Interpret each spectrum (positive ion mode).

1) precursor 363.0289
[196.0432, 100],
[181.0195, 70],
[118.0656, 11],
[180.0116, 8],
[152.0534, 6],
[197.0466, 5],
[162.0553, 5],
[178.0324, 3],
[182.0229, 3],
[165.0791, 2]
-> Ion C16H15N2O2S3+, likely [M+H]+ of C16H14N2O2S3; structure open. Elutes at 25.3 min.
Peak assignments: 118.0656 = C8H8N+; 152.0534 = C8H10NS+; 162.0553 = C9H8NO2+; 180.0116 = C8H6NO2S+ (loss of C8H9NS2); 181.0195 = C8H7NO2S+•; 196.0432 = C9H10NO2S+ (loss of C7H5NS2)
Candidates for C16H14N2O2S3 [M+H]+, with the chance of each: CN(C)c1cc(C(=O)O)ccc1SSc1nc2ccccc2s1 (in silico), p=0.09; CN(C)c1ccc(C(=O)O)cc1SSc1nc2ccccc2s1 (in silico), p=0.08; not listed, p=0.83

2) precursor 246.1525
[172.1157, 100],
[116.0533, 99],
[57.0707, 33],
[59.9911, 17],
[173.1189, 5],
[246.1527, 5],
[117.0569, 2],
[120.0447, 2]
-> Ion C12H24NO2S+, likely [M+H]+ of C12H23NO2S; structure open. Elutes at 26.5 min.
Peak assignments: 57.0707 = C4H9+ (loss of C8H15NO2S); 59.9911 = CH2NS+ (loss of C11H22O2); 116.0533 = C5H10NS+ (loss of C7H14O2); 172.1157 = C9H18NS+ (loss of C3H6O2); 246.1527 = C12H24NO2S+ (precursor)
Candidates for C12H23NO2S [M+H]+, with the chance of each: CCCCN(CCCC)C(=S)C(=O)OCC (in silico), p=0.12; not listed, p=0.88

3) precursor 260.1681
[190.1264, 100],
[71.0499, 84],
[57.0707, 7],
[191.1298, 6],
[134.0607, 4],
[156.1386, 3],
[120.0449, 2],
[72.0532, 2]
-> Formula C13H25NO2S ([M+H]+), rings plus double bonds: 2. No structure assigned. Elutes at 26.9 min.
Peak assignments: 57.0707 = C4H9+; 71.0499 = C4H7O+ (loss of C9H19NOS); 190.1264 = C9H20NOS+ (loss of C4H6O)

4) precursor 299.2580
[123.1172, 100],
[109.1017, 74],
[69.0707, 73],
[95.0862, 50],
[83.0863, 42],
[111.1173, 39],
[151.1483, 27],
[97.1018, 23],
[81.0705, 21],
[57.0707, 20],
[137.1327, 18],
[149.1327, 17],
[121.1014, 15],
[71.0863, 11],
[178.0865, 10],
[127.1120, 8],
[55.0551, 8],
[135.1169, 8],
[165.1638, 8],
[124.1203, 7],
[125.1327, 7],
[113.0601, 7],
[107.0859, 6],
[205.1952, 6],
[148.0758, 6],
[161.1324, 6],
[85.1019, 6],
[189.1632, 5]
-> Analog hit: FA 16:1 | [M+H]+ | delta +44.0262 | +C2H4O. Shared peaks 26, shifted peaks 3. Formula C18H34O3, [M+H]+. Treat the relationship as a lead only. Elutes at 27.4 min.
Peak assignments: 55.0551 = C4H7+; 57.0707 = C4H9+; 69.0707 = C5H9+; 71.0863 = C5H11+; 81.0705 = C6H9+; 83.0863 = C6H11+; 85.1019 = C6H13+; 95.0862 = C7H11+; 97.1018 = C7H13+; 107.0859 = C8H11+ (loss of C10H24O3); 109.1017 = C8H13+ (loss of C10H22O3); 111.1173 = C8H15+ (loss of C10H20O3); 121.1014 = C9H13+ (loss of C9H22O3); 123.1172 = C9H15+ (loss of C9H20O3); 125.1327 = C9H17+ (loss of C9H18O3); 127.1120 = C8H15O+ (loss of C10H20O2); 135.1169 = C10H15+ (loss of C8H20O3); 137.1327 = C10H17+ (loss of C8H18O3); 149.1327 = C11H17+ (loss of C7H18O3); 151.1483 = C11H19+ (loss of C7H16O3); 165.1638 = C12H21+ (loss of C6H14O3)

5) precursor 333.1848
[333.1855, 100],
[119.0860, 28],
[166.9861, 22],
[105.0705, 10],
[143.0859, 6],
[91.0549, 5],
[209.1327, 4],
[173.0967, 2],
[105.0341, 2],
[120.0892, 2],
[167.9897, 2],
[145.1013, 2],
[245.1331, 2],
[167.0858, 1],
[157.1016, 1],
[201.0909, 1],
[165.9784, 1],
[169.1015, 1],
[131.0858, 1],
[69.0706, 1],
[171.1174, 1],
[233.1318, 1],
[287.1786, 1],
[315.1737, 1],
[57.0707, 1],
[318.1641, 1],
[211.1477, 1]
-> The ion is C23H25O2+. Elutes at 28.9 min.
Peak assignments: 69.0706 = C5H9+; 91.0549 = C7H7+; 105.0341 = C7H5O+; 105.0705 = C8H9+; 119.0860 = C9H11+; 131.0858 = C10H11+; 143.0859 = C11H11+ (loss of C12H14O2); 145.1013 = C11H13+ (loss of C12H12O2); 157.1016 = C12H13+ (loss of C11H12O2); 167.0858 = C13H11+ (loss of C10H14O2); 169.1015 = C13H13+ (loss of C10H12O2); 171.1174 = C13H15+ (loss of C10H10O2); 173.0967 = C12H13O+ (loss of C11H12O); 209.1327 = C16H17+ (loss of C7H8O2); 245.1331 = C19H17+ (loss of C4H8O2); 333.1855 = C23H25O2+ (precursor)

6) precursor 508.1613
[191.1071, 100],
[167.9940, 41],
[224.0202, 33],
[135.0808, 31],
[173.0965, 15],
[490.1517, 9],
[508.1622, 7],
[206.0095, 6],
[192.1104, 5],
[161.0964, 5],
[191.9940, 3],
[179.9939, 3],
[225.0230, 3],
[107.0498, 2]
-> Ion C28H30NO4S2+, likely [M+H]+ of C28H29NO4S2; structure open. Elutes at 29.9 min.
Peak assignments: 135.0808 = C9H11O+; 161.0964 = C11H13O+; 167.9940 = C7H6NS2+; 173.0965 = C12H13O+; 191.1071 = C12H15O2+; 206.0095 = C10H8NS2+; 224.0202 = C10H10NOS2+; 490.1517 = C28H28NO3S2+ (loss of H2O); 508.1622 = C28H30NO4S2+ (precursor)
Candidates for C28H29NO4S2 [M+H]+, with the chance of each: CC(C)(c1ccc(OCC(O)CSc2nc3ccccc3s2)cc1)c1ccc(OCC2CO2)cc1 (in silico), p=0.21; not listed, p=0.79

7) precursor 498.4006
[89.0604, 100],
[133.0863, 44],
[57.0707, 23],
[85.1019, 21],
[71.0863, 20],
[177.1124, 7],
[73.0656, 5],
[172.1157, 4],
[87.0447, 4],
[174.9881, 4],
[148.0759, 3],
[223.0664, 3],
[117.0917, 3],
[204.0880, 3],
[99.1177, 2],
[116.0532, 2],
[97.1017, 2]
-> Ion C25H56NO8+, likely [M+NH4]+ of C25H52O8; structure open. Elutes at 30.0 min.
Peak assignments: 57.0707 = C4H9+; 71.0863 = C5H11+; 73.0656 = C4H9O+; 85.1019 = C6H13+; 89.0604 = C4H9O2+; 133.0863 = C6H13O3+; 177.1124 = C8H17O4+
Candidates for C25H52O8 [M+NH4]+, with the chance of each: CCCCCCCCCCCOCCOCCOCCOCCOCCOCCOCCO, p=0.30; not listed, p=0.70

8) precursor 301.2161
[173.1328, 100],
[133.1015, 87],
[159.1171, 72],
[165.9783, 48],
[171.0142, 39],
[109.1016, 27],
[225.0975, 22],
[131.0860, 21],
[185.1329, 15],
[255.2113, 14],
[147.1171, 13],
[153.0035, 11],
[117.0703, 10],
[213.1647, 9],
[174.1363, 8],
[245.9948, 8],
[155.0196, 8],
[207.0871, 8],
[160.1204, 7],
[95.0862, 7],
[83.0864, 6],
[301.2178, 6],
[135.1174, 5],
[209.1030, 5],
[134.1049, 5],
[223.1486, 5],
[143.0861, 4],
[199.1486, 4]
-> The ion is C20H29O2+. Elutes at 30.7 min.
Peak assignments: 83.0864 = C6H11+; 95.0862 = C7H11+; 109.1016 = C8H13+ (loss of C12H16O2); 117.0703 = C9H9+ (loss of C11H20O2); 131.0860 = C10H11+ (loss of C10H18O2); 133.1015 = C10H13+ (loss of C10H16O2); 135.1174 = C10H15+ (loss of C10H14O2); 143.0861 = C11H11+ (loss of C9H18O2); 147.1171 = C11H15+ (loss of C9H14O2); 159.1171 = C12H15+ (loss of C8H14O2); 173.1328 = C13H17+ (loss of C7H12O2); 185.1329 = C14H17+ (loss of C6H12O2); 199.1486 = C15H19+ (loss of C5H10O2); 213.1647 = C16H21+ (loss of C4H8O2); 223.1486 = C17H19+ (loss of C3H10O2); 255.2113 = C19H27+ (loss of CH2O2); 301.2178 = C20H29O2+ (precursor)

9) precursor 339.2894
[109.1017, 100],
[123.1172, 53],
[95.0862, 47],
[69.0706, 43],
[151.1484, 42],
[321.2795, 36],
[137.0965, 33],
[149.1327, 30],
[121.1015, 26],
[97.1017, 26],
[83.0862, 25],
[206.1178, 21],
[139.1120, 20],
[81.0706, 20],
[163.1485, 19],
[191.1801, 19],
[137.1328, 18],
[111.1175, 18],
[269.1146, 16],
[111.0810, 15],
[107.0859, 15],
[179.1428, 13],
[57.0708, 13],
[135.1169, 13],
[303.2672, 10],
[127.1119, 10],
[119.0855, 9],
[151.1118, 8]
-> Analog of FA 18:2; mass difference +58.0419, +C3H6O. (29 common, 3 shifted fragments) So [M+H]+ of C21H38O3. Treat the relationship as a lead only. Elutes at 30.8 min.
Peak assignments: 57.0708 = C4H9+; 69.0706 = C5H9+; 81.0706 = C6H9+; 83.0862 = C6H11+; 95.0862 = C7H11+; 97.1017 = C7H13+; 107.0859 = C8H11+; 109.1017 = C8H13+; 111.0810 = C7H11O+; 111.1175 = C8H15+; 119.0855 = C9H11+; 121.1015 = C9H13+; 123.1172 = C9H15+; 127.1119 = C8H15O+; 135.1169 = C10H15+; 137.0965 = C9H13O+; 137.1328 = C10H17+; 139.1120 = C9H15O+; 149.1327 = C11H17+ (loss of C10H22O3); 151.1118 = C10H15O+ (loss of C11H24O2); 151.1484 = C11H19+ (loss of C10H20O3); 163.1485 = C12H19+ (loss of C9H20O3); 321.2795 = C21H37O2+ (loss of H2O)

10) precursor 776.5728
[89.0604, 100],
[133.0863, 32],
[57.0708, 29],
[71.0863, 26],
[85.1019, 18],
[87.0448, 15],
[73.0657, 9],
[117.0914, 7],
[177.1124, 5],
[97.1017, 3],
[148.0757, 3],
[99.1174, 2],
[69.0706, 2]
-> Ion C38H82NO14+, likely [M+NH4]+ of C38H78O14; structure open. Elutes at 31.2 min.
Peak assignments: 57.0708 = C4H9+; 71.0863 = C5H11+; 73.0657 = C4H9O+; 85.1019 = C6H13+; 87.0448 = C4H7O2+; 89.0604 = C4H9O2+; 117.0914 = C6H13O2+; 133.0863 = C6H13O3+; 177.1124 = C8H17O4+
Candidates for C38H78O14 [M+NH4]+, with the chance of each: CCCCCCCCCCCCOCCOCCOCCOCCOCCOCCOCCOCCOCCOCCOCCOCCOCCO, p=0.30; not listed, p=0.70

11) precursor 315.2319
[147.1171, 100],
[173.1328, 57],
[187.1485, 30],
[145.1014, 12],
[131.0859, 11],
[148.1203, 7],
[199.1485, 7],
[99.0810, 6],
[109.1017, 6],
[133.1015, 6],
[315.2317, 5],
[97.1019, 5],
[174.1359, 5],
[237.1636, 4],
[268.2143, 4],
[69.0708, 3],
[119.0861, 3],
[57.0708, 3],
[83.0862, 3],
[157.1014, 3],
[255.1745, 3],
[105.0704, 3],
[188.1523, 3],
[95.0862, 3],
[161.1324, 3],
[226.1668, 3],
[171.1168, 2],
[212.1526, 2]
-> Ion C21H31O2+, likely [M+H]+ of C21H30O2; structure open. Elutes at 31.2 min.
Peak assignments: 97.1019 = C7H13+; 99.0810 = C6H11O+; 109.1017 = C8H13+; 131.0859 = C10H11+ (loss of C11H20O2); 133.1015 = C10H13+ (loss of C11H18O2); 145.1014 = C11H13+ (loss of C10H18O2); 147.1171 = C11H15+ (loss of C10H16O2); 173.1328 = C13H17+ (loss of C8H14O2); 187.1485 = C14H19+ (loss of C7H12O2); 199.1485 = C15H19+ (loss of C6H12O2); 315.2317 = C21H31O2+ (precursor)
Candidates for C21H30O2 [M+H]+, with the chance of each: Cc1cc2c(cc1C(C)C)CCC1C(C)(C(=O)O)CCCC21C, p=0.13; Cc1c(C(C)C)ccc2c1CCC1C(C)(C(=O)O)CCCC21C, p=0.05; CC(C)c1cc2c(cc1CO)C1(C)CCCC(C)(C=O)C1CC2, p=0.04; CCC1(C(=O)O)CCCC2(C)c3ccc(C(C)C)cc3CCC12, p=0.04; not listed, p=0.74

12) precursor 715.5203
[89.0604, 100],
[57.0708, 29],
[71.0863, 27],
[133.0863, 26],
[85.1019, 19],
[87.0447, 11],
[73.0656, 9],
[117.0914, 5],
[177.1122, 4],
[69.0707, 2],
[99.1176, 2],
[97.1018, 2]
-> The ion is C36H75O13+. Elutes at 31.4 min.
Peak assignments: 57.0708 = C4H9+; 71.0863 = C5H11+; 73.0656 = C4H9O+; 85.1019 = C6H13+; 87.0447 = C4H7O2+; 89.0604 = C4H9O2+; 117.0914 = C6H13O2+; 133.0863 = C6H13O3+

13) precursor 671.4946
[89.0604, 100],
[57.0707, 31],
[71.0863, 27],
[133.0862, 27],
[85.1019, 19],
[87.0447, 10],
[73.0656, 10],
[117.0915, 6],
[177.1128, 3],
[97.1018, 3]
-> The ion is C34H71O12+. Elutes at 31.4 min.
Peak assignments: 57.0707 = C4H9+; 71.0863 = C5H11+; 73.0656 = C4H9O+; 85.1019 = C6H13+; 87.0447 = C4H7O2+; 89.0604 = C4H9O2+; 117.0915 = C6H13O2+; 133.0862 = C6H13O3+

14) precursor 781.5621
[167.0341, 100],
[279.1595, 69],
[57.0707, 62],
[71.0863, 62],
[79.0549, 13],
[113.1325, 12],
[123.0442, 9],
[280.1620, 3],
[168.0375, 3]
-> The ion is C48H77O8+. Class: Benzene and substituted derivatives. Elutes at 42.8 min.
Peak assignments: 57.0707 = C4H9+; 71.0863 = C5H11+; 79.0549 = C6H7+; 113.1325 = C8H17+; 123.0442 = C7H7O2+; 167.0341 = C8H7O4+
Candidates for C24H38O4 [2M+H]+, with the chance of each: Bis(2-ethylhexyl) terephthalate, CCCCC(CC)COC(=O)c1ccc(C(=O)OCC(CC)CCCC)cc1, p=0.30; bis(2-ethylhexyl) benzene-1,3-dicarboxylate, CCCCC(CC)COC(=O)c1cccc(C(=O)OCC(CC)CCCC)c1, p=0.18; dioctyl benzene-1,4-dicarboxylate, CCCCCCCCOC(=O)c1ccc(C(=O)OCCCCCCCC)cc1, p=0.04; bis(2-ethyl-4-methylpentyl) benzene-1,4-dicarboxylate, CCC(COC(=O)c1ccc(C(=O)OCC(CC)CC(C)C)cc1)CC(C)C, p=0.03; not listed, p=0.45

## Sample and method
Source given for the study: environmental samples
Method: hydroxyl derivatization
Data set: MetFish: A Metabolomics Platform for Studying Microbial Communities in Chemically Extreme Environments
